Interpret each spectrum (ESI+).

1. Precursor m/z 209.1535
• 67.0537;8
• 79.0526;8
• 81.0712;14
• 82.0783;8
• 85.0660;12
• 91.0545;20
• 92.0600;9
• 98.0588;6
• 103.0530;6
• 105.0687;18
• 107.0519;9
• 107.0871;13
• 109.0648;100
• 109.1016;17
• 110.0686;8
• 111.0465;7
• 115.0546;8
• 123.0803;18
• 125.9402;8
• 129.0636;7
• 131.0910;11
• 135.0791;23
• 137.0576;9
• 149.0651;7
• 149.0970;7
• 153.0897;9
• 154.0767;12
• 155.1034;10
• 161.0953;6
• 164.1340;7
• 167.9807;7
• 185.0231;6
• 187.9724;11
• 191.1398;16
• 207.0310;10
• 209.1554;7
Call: Ion formula C13H21O2+; adduct and structure open. Eluted at 7.4 min.
Annotated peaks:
  m/z 209.1554 C13H21O2+ precursor
  m/z 161.0953 C11H13O+
  m/z 149.0970 C10H13O+
  m/z 123.0803 C8H11O+
  m/z 109.1016 C8H13+
  m/z 109.0648 C7H9O+
  m/z 105.0687 C8H9+
  m/z 91.0545 C7H7+
  m/z 67.0537 C5H7+

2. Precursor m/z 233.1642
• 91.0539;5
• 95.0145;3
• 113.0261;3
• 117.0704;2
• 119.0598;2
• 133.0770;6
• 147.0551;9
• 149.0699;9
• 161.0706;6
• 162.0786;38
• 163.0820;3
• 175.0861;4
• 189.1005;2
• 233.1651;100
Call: C14H21N2O+; most likely C14H20N2O as [M+H]+. No structure assigned. Eluted at 7.4 min.
Annotated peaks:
  m/z 233.1651 C14H21N2O+ precursor
  m/z 175.0861 C10H11N2O+
  m/z 162.0786 C9H10N2O+•
  m/z 161.0706 C9H9N2O+
  m/z 149.0699 C8H9N2O+
  m/z 147.0551 C8H7N2O+
  m/z 133.0770 C8H9N2+
  m/z 119.0598 C7H7N2+
  m/z 117.0704 C9H9+
  m/z 91.0539 C7H7+

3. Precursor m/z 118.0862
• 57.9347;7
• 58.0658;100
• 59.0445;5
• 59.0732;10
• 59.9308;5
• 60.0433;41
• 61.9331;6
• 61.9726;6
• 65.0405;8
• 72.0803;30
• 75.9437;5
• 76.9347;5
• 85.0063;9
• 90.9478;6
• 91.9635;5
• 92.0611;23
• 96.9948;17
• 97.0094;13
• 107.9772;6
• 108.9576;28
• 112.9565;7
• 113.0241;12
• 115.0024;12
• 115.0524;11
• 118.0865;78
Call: Ion formula C5H12NO2+; adduct and structure open. Eluted at 7.5 min.
Annotated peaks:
  m/z 118.0865 C5H12NO2+ precursor
  m/z 72.0803 C4H10N+
  m/z 60.0433 C2H6NO+
  m/z 58.0658 C3H8N+

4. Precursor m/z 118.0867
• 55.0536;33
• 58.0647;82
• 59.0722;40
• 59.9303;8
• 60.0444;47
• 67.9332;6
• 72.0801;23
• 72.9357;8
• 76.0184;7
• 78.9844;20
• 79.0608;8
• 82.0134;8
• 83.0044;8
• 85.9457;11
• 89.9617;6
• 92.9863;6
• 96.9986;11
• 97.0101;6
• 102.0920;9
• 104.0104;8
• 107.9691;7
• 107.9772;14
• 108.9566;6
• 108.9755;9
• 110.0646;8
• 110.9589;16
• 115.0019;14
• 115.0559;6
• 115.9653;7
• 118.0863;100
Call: Ion formula C5H12NO2+; adduct and structure open. Eluted at 7.6 min.
Annotated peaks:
  m/z 118.0863 C5H12NO2+ precursor
  m/z 72.0801 C4H10N+
  m/z 60.0444 C2H6NO+
  m/z 58.0647 C3H8N+
  m/z 55.0536 C4H7+

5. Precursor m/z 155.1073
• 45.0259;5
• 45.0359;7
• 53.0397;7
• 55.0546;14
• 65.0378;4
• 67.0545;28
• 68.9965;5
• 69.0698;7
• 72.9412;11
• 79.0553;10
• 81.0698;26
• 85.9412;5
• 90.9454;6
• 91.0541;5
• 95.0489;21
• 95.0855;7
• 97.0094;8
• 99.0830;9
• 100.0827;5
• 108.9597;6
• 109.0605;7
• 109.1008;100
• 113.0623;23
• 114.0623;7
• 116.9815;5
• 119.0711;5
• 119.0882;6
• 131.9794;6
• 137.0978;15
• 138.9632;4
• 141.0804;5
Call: Ion formula C9H15O2+; adduct and structure open. Eluted at 7.7 min.
Annotated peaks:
  m/z 109.1008 C8H13+
  m/z 95.0855 C7H11+
  m/z 95.0489 C6H7O+
  m/z 91.0541 C7H7+
  m/z 81.0698 C6H9+
  m/z 69.0698 C5H9+
  m/z 68.9965 C3HO2+
  m/z 67.0545 C5H7+
  m/z 65.0378 C5H5+
  m/z 55.0546 C4H7+

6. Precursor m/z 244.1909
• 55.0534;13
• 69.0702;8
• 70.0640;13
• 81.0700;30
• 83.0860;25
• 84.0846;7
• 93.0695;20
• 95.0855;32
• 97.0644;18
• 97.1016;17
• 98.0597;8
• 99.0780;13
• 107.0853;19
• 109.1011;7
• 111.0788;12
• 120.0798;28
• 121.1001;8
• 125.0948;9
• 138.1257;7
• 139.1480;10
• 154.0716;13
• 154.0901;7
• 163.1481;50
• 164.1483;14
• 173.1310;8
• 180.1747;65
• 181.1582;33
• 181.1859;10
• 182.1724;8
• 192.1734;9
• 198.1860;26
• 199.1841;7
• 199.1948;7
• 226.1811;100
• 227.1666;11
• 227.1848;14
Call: Ion formula C13H26NO3+; adduct and structure open. Eluted at 7.8 min.
Annotated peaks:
  m/z 226.1811 C13H24NO2+
  m/z 198.1860 C12H24NO+
  m/z 181.1582 C12H21O+
  m/z 180.1747 C12H22N+
  m/z 163.1481 C12H19+
  m/z 139.1480 C10H19+
  m/z 121.1001 C9H13+
  m/z 120.0798 C8H10N+
  m/z 109.1011 C8H13+
  m/z 107.0853 C8H11+
  m/z 98.0597 C5H8NO+
  m/z 97.1016 C7H13+
  m/z 97.0644 C6H9O+
  m/z 95.0855 C7H11+
  m/z 93.0695 C7H9+
  m/z 83.0860 C6H11+
  m/z 81.0700 C6H9+
  m/z 69.0702 C5H9+
  m/z 55.0534 C4H7+

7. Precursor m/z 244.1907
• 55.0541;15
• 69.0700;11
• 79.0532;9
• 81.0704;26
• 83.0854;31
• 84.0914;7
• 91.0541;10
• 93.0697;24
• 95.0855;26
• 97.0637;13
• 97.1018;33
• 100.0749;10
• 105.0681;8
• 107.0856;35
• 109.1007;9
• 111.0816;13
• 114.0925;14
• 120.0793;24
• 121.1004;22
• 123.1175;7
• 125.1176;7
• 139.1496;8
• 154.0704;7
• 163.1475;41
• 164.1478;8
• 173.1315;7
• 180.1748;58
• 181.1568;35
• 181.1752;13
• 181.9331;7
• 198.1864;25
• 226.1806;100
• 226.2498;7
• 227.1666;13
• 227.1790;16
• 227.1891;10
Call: Ion formula C13H26NO3+; adduct and structure open. Likely class: Fatty Acyls. Eluted at 7.8 min.
Annotated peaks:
  m/z 226.1806 C13H24NO2+
  m/z 180.1748 C12H22N+
  m/z 173.1315 C13H17+
  m/z 163.1475 C12H19+
  m/z 123.1175 C9H15+
  m/z 121.1004 C9H13+
  m/z 109.1007 C8H13+
  m/z 107.0856 C8H11+
  m/z 100.0749 C5H10NO+
  m/z 97.1018 C7H13+
  m/z 97.0637 C6H9O+
  m/z 95.0855 C7H11+
  m/z 93.0697 C7H9+
  m/z 91.0541 C7H7+
  m/z 83.0854 C6H11+
  m/z 81.0704 C6H9+
  m/z 79.0532 C6H7+
  m/z 69.0700 C5H9+
  m/z 55.0541 C4H7+

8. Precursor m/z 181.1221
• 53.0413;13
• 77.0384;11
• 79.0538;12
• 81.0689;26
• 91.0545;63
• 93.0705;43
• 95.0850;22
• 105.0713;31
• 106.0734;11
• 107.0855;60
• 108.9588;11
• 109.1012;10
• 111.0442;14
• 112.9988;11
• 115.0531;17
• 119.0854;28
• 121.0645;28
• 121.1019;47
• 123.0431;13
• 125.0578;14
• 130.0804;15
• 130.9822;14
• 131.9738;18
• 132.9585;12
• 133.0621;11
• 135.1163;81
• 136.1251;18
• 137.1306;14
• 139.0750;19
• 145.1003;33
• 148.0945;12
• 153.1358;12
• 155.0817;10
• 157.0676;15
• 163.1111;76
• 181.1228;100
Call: C11H17O2+; most likely C11H16O2 as [M+H]+. No structure assigned. Eluted at 8.0 min.
Annotated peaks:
  m/z 181.1228 C11H17O2+ precursor
  m/z 163.1111 C11H15O+
  m/z 145.1003 C11H13+
  m/z 139.0750 C8H11O2+
  m/z 135.1163 C10H15+
  m/z 123.0431 C7H7O2+
  m/z 121.1019 C9H13+
  m/z 121.0645 C8H9O+
  m/z 119.0854 C9H11+
  m/z 115.0531 C9H7+
  m/z 111.0442 C6H7O2+
  m/z 109.1012 C8H13+
  m/z 107.0855 C8H11+
  m/z 95.0850 C7H11+
  m/z 93.0705 C7H9+
  m/z 91.0545 C7H7+
  m/z 81.0689 C6H9+
  m/z 79.0538 C6H7+
  m/z 77.0384 C6H5+
Candidates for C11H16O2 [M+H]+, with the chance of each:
  Dihydroactinidiolide, CC1(C)CCCC2(C)OC(=O)C=C12 14%
  not listed 86%

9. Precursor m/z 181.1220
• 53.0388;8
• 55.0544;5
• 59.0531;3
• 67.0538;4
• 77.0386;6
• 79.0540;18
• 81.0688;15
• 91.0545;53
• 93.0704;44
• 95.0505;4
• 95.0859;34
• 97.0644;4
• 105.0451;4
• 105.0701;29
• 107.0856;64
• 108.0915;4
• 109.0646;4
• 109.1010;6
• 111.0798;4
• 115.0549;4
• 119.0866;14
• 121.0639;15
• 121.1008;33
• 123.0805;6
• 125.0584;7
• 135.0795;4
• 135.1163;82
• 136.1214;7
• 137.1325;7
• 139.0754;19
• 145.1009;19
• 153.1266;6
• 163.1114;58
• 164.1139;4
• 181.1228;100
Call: C11H16O2, seen as [M+H]+. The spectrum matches Dihydroactinidiolide, CC1(C)CCCC2(C)OC(=O)C=C12 (MSI level 2). (Organoheterocyclic compounds / Benzofurans). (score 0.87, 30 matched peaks). Eluted at 8.0 min.
Annotated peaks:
  m/z 181.1228 C11H17O2+ precursor
  m/z 163.1114 C11H15O+
  m/z 153.1266 C10H17O+
  m/z 145.1009 C11H13+
  m/z 139.0754 C8H11O2+
  m/z 137.1325 C10H17+
  m/z 135.1163 C10H15+
  m/z 123.0805 C8H11O+
  m/z 121.1008 C9H13+
  m/z 121.0639 C8H9O+
  m/z 109.1010 C8H13+
  m/z 109.0646 C7H9O+
  m/z 107.0856 C8H11+
  m/z 105.0701 C8H9+
  m/z 97.0644 C6H9O+
  m/z 95.0859 C7H11+
  m/z 93.0704 C7H9+
  m/z 91.0545 C7H7+
  m/z 81.0688 C6H9+
  m/z 79.0540 C6H7+
  m/z 77.0386 C6H5+
  m/z 67.0538 C5H7+
  m/z 55.0544 C4H7+
  m/z 53.0388 C4H5+

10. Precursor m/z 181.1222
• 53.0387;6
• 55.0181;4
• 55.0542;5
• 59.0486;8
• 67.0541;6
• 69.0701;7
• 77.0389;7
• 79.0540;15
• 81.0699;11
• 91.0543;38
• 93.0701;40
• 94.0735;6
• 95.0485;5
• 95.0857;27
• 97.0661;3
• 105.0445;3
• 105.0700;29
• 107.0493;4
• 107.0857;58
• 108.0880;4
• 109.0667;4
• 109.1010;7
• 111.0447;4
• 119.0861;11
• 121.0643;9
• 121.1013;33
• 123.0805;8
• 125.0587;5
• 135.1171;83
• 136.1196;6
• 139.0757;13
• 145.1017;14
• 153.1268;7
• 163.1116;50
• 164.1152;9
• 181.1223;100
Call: Putatively Dihydroactinidiolide (C11H16O2, [M+H]+): CC1(C)CCCC2(C)OC(=O)C=C12. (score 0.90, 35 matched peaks). Eluted at 8.0 min.
Annotated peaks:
  m/z 181.1223 C11H17O2+ precursor
  m/z 163.1116 C11H15O+
  m/z 153.1268 C10H17O+
  m/z 145.1017 C11H13+
  m/z 139.0757 C8H11O2+
  m/z 135.1171 C10H15+
  m/z 125.0587 C7H9O2+
  m/z 123.0805 C8H11O+
  m/z 121.1013 C9H13+
  m/z 121.0643 C8H9O+
  m/z 119.0861 C9H11+
  m/z 111.0447 C6H7O2+
  m/z 109.1010 C8H13+
  m/z 107.0857 C8H11+
  m/z 107.0493 C7H7O+
  m/z 105.0700 C8H9+
  m/z 95.0857 C7H11+
  m/z 95.0485 C6H7O+
  m/z 93.0701 C7H9+
  m/z 91.0543 C7H7+
  m/z 81.0699 C6H9+
  m/z 79.0540 C6H7+
  m/z 77.0389 C6H5+
  m/z 69.0701 C5H9+
  m/z 67.0541 C5H7+
  m/z 59.0486 C3H7O+
  m/z 55.0542 C4H7+
  m/z 55.0181 C3H3O+
  m/z 53.0387 C4H5+

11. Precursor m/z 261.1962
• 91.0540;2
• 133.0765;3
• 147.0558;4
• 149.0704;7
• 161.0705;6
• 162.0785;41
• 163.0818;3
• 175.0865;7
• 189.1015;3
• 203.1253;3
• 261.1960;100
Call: C16H25N2O+; most likely C16H24N2O as [M+H]+. No structure assigned. Eluted at 8.0 min.
Annotated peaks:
  m/z 261.1960 C16H25N2O+ precursor
  m/z 189.1015 C11H13N2O+
  m/z 175.0865 C10H11N2O+
  m/z 162.0785 C9H10N2O+•
  m/z 161.0705 C9H9N2O+
  m/z 149.0704 C8H9N2O+
  m/z 147.0558 C8H7N2O+
  m/z 133.0765 C8H9N2+
  m/z 91.0540 C7H7+

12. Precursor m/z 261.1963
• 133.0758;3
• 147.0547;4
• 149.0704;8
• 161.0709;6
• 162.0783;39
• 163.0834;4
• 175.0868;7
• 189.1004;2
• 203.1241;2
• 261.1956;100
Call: C16H25N2O+; most likely C16H24N2O as [M+H]+. No structure assigned. Eluted at 8.0 min.
Annotated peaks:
  m/z 261.1956 C16H25N2O+ precursor
  m/z 175.0868 C10H11N2O+
  m/z 162.0783 C9H10N2O+•
  m/z 161.0709 C9H9N2O+
  m/z 149.0704 C8H9N2O+
  m/z 147.0547 C8H7N2O+
  m/z 133.0758 C8H9N2+

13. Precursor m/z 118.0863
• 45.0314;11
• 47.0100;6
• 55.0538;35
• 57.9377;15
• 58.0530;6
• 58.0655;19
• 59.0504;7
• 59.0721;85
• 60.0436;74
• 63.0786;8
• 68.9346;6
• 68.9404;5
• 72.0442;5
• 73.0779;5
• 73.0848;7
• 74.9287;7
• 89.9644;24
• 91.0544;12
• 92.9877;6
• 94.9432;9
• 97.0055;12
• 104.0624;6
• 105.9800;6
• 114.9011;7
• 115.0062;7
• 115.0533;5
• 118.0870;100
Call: Ion formula C5H12NO2+; adduct and structure open. Eluted at 8.1 min.
Annotated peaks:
  m/z 118.0870 C5H12NO2+ precursor
  m/z 72.0442 C3H6NO+
  m/z 60.0436 C2H6NO+
  m/z 58.0655 C3H8N+
  m/z 55.0538 C4H7+

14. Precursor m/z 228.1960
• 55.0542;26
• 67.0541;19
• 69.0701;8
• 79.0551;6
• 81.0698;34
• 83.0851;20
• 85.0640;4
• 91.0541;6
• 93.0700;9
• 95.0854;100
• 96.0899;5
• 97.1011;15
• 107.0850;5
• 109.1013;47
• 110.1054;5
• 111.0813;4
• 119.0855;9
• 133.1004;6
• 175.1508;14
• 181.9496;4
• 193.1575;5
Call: Ion formula C13H26NO2+; adduct and structure open. Eluted at 8.2 min.
Annotated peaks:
  m/z 193.1575 C13H21O+
  m/z 133.1004 C10H13+
  m/z 119.0855 C9H11+
  m/z 111.0813 C7H11O+
  m/z 109.1013 C8H13+
  m/z 107.0850 C8H11+
  m/z 97.1011 C7H13+
  m/z 95.0854 C7H11+
  m/z 93.0700 C7H9+
  m/z 91.0541 C7H7+
  m/z 85.0640 C5H9O+
  m/z 83.0851 C6H11+
  m/z 81.0698 C6H9+
  m/z 79.0551 C6H7+
  m/z 69.0701 C5H9+
  m/z 67.0541 C5H7+
  m/z 55.0542 C4H7+

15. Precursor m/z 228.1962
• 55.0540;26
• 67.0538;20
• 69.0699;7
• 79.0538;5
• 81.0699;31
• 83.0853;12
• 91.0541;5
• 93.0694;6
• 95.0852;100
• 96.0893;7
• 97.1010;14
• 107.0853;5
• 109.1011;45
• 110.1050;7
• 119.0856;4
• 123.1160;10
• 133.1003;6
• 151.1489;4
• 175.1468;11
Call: Ion formula C13H26NO2+; adduct and structure open. Likely class: Fatty Acyls. Eluted at 8.2 min.
Annotated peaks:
  m/z 151.1489 C11H19+
  m/z 133.1003 C10H13+
  m/z 123.1160 C9H15+
  m/z 119.0856 C9H11+
  m/z 109.1011 C8H13+
  m/z 107.0853 C8H11+
  m/z 97.1010 C7H13+
  m/z 95.0852 C7H11+
  m/z 93.0694 C7H9+
  m/z 91.0541 C7H7+
  m/z 83.0853 C6H11+
  m/z 81.0699 C6H9+
  m/z 79.0538 C6H7+
  m/z 69.0699 C5H9+
  m/z 67.0538 C5H7+
  m/z 55.0540 C4H7+

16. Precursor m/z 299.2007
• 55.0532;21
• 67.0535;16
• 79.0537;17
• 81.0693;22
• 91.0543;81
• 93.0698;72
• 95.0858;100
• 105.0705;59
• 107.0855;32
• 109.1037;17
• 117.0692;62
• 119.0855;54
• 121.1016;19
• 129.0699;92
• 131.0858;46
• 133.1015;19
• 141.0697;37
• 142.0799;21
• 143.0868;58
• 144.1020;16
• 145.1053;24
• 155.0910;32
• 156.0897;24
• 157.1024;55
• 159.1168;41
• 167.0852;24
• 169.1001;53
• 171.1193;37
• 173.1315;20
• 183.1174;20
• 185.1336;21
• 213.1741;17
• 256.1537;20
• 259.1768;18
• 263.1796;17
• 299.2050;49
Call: Ion formula C20H27O2+; adduct and structure open. Eluted at 8.6 min.
Annotated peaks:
  m/z 263.1796 C20H23+
  m/z 183.1174 C14H15+
  m/z 173.1315 C13H17+
  m/z 169.1001 C13H13+
  m/z 167.0852 C13H11+
  m/z 159.1168 C12H15+
  m/z 141.0697 C11H9+
  m/z 133.1015 C10H13+
  m/z 131.0858 C10H11+
  m/z 129.0699 C10H9+
  m/z 121.1016 C9H13+
  m/z 119.0855 C9H11+
  m/z 117.0692 C9H9+
  m/z 107.0855 C8H11+
  m/z 105.0705 C8H9+
  m/z 95.0858 C7H11+
  m/z 93.0698 C7H9+
  m/z 91.0543 C7H7+
  m/z 81.0693 C6H9+
  m/z 79.0537 C6H7+
  m/z 67.0535 C5H7+
  m/z 55.0532 C4H7+

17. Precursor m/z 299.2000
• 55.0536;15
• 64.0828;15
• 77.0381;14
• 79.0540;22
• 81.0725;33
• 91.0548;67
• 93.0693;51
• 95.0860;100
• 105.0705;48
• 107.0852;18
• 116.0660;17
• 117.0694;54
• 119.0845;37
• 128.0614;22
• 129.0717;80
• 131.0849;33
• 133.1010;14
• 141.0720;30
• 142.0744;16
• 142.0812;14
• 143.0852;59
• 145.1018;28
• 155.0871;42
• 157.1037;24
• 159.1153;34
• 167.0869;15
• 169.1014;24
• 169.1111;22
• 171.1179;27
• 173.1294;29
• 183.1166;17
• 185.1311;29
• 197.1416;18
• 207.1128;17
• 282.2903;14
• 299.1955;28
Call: Ion formula C20H27O2+; adduct and structure open. Eluted at 8.6 min.
Annotated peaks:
  m/z 185.1311 C14H17+
  m/z 183.1166 C14H15+
  m/z 169.1014 C13H13+
  m/z 145.1018 C11H13+
  m/z 143.0852 C11H11+
  m/z 133.1010 C10H13+
  m/z 131.0849 C10H11+
  m/z 128.0614 C10H8+•
  m/z 119.0845 C9H11+
  m/z 117.0694 C9H9+
  m/z 107.0852 C8H11+
  m/z 105.0705 C8H9+
  m/z 95.0860 C7H11+
  m/z 93.0693 C7H9+
  m/z 91.0548 C7H7+
  m/z 79.0540 C6H7+
  m/z 77.0381 C6H5+
  m/z 55.0536 C4H7+

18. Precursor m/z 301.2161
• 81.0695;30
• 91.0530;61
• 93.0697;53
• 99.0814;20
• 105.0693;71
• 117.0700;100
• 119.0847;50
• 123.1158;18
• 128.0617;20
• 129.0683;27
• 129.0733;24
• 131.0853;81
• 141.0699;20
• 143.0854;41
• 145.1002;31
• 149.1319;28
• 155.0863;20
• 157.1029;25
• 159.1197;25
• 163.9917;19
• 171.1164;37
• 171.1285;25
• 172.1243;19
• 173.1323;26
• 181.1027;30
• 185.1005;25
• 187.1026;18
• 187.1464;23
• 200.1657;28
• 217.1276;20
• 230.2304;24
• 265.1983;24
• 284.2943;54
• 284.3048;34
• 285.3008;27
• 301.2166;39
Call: Ion formula C20H29O2+; adduct and structure open. Eluted at 8.7 min.
Annotated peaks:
  m/z 301.2166 C20H29O2+ precursor
  m/z 173.1323 C13H17+
  m/z 172.1243 C13H16+•
  m/z 171.1164 C13H15+
  m/z 155.0863 C12H11+
  m/z 149.1319 C11H17+
  m/z 145.1002 C11H13+
  m/z 143.0854 C11H11+
  m/z 141.0699 C11H9+
  m/z 131.0853 C10H11+
  m/z 128.0617 C10H8+•
  m/z 123.1158 C9H15+
  m/z 119.0847 C9H11+
  m/z 117.0700 C9H9+
  m/z 105.0693 C8H9+
  m/z 99.0814 C6H11O+
  m/z 93.0697 C7H9+
  m/z 81.0695 C6H9+
Candidates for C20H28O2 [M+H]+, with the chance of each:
  Norgesterone, C=CC1(O)CCC2C3CCC4=C(CCC(=O)C4)C3CCC21C 7%
  Etynodiol, C#CC1(O)CCC2C3CCC4=CC(O)CCC4C3CCC21C 4%
  not listed 89%

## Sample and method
Sample origin: Dictyotales
Instrument: UHPLC-ESI-MS qTof
Preparation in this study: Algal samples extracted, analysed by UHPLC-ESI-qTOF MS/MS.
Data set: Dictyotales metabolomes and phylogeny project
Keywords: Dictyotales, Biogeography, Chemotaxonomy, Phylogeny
